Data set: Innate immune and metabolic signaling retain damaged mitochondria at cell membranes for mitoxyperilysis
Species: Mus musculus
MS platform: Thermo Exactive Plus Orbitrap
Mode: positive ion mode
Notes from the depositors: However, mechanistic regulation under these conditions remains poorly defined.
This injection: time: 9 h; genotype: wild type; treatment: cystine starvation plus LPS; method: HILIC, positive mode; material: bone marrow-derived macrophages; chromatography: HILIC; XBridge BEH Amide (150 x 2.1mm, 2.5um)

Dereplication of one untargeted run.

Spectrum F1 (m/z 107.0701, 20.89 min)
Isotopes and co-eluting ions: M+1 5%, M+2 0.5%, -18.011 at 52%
89.060 [999] [C4H9O2+] 64.938 [26] 63.044 [68] [C2H7O2+]
53.026 [22] 52.030 [23]
Ion formula C4H11O3+; adduct and structure open. (p = 1.00).
Structure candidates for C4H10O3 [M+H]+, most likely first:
  9% Diethylene glycol, OCCOCCO
  5% 1,2,4-Butanetriol, OCCC(O)CO
  86% other

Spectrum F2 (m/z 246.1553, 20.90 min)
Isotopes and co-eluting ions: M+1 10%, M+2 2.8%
246.156 [739] [C9H20N5O3+ precursor] 229.129 [228] [C9H17N4O3+] 212.103 [39]
211.119 [88] [C9H15N4O2+] 187.108 [134] [C8H15N2O3+] 186.124 [64] [C8H16N3O2+]
175.119 [999] [C6H15N4O2+] 158.092 [446] [C6H12N3O2+] 157.108 [34] [C6H13N4O+]
130.097 [42] [C5H12N3O+] 116.071 [204] [C5H10NO2+] 115.087 [153] [C5H11N2O+]
114.103 [32] [C5H12N3+] 114.066 [328] [C4H8N3O+] 112.087 [99] [C5H10N3+]
72.081 [45] [C4H10N+] 70.065 [312] [C4H8N+] 60.056 [173]
Level 3: related to the [M+H]+ ion of C4:0 N-Acyl Arginine, CCCC(=O)NC(CCCN=C(N)N)C(=O)O, with +N -CH (+0.9952 Da). So [M+H]+ of C9H19N5O3. The scaffold is a hypothesis.

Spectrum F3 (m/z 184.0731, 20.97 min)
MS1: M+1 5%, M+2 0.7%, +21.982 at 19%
184.073 [999] [C5H15NO4P+ precursor] 125.000 [385] [C2H6O4P+] 104.107 [15]
98.984 [18] 86.096 [593] [C5H12N+] 71.073 [16]
60.081 [133] [C3H10N+]
Ion formula C5H15NO4P+; adduct and structure open. (p = 1.00)

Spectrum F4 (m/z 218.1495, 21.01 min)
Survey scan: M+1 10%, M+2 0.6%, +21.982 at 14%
218.150 [151] [C9H20N3O3+ precursor] 201.123 [68] [C9H17N2O3+] 200.139 [37]
183.113 [45] [C9H15N2O2+] 155.118 [25] 147.113 [999] [C6H15N2O2+]
130.086 [833] [C6H12NO2+] 129.102 [853] [C6H13N2O+] 101.107 [82] [C5H13N2+]
84.081 [926] [C5H10N+]
Ion formula C9H20N3O3+; adduct and structure open. (p = 1.00)

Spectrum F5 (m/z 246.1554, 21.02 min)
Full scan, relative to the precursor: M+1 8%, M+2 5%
246.156 [848] [C9H20N5O3+ precursor] 229.129 [219] [C9H17N4O3+] 212.103 [47]
211.119 [102] [C9H15N4O2+] 187.108 [147] [C8H15N2O3+] 186.124 [83] [C8H16N3O2+]
175.119 [999] [C6H15N4O2+] 158.092 [431] [C6H12N3O2+] 157.109 [41] [C6H13N4O+]
147.113 [43] 130.098 [41] [C5H12N3O+] 116.071 [254] [C5H10NO2+]
115.087 [165] [C5H11N2O+] 114.066 [340] [C4H8N3O+] 112.087 [97] [C5H10N3+]
72.081 [58] [C4H10N+] 70.065 [310] [C4H8N+] 60.056 [159]
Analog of Valylarginine (CC(C)C(N)C(=O)NC(CCCN=C(N)N)C(=O)O); mass difference -28.0313, -C2H4. So [M+H]+ of C9H19N5O3. The formula is firmer than the structure.

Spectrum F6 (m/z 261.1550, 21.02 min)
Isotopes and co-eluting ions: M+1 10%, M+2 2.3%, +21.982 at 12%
261.155 [21] [C10H21N4O4+ precursor] 244.129 [36] 147.113 [33]
133.061 [21] 130.086 [26] 129.102 [220] [C6H13N2O+]
101.107 [90] [C5H13N2+] 84.081 [999] [C5H10N+]
Likely formula C10H20N4O4 ([M+H]+, ion C10H21N4O4+). Likely class: Carboxylic acids and derivatives. (p = 0.97)

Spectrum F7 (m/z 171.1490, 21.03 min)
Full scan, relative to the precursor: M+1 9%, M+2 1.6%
171.149 [999] [C9H19N2O+ precursor] 125.090 [60] 112.095 [56]
111.092 [38] [C6H11N2+] 89.071 [890] [C3H9N2O+] 83.085 [167] [C6H11+]
72.044 [607] [C3H6NO+] 55.055 [51] [C4H7+]
Likely formula C9H18N2O ([M+H]+, ion C9H19N2O+). (p = 0.91).
Structure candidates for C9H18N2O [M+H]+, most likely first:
  28% 3-Cyclohexyl-1,1-dimethylurea, CN(C)C(=O)NC1CCCCC1
  72% other

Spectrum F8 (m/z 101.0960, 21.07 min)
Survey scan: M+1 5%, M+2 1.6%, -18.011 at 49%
84.081 [35] 60.045 [143] 59.061 [38]
59.049 [44] [C3H7O+] 57.070 [999] [C4H9+] 55.055 [275] [C4H7+]
53.003 [59]
Likely formula C6H12O ([M+H]+, ion C6H13O+). Likely class: Organooxygen compounds. (p = 0.90).
Structure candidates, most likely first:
  16% n-Butyl vinyl ether, C=COCCCC as [M+H]+
  4% 2-Butoxyethanol, CCCCOCCO as [M+H-H2O]+
  4% 1-ethenoxy-2-methylpropane, C=COCC(C)C as [M+H]+
  3% 3-methylpentanal, CCC(C)CC=O as [M+H]+
  3% 3,3-Dimethylbutyraldehyde, CC(C)(C)CC=O as [M+H]+
  70% other
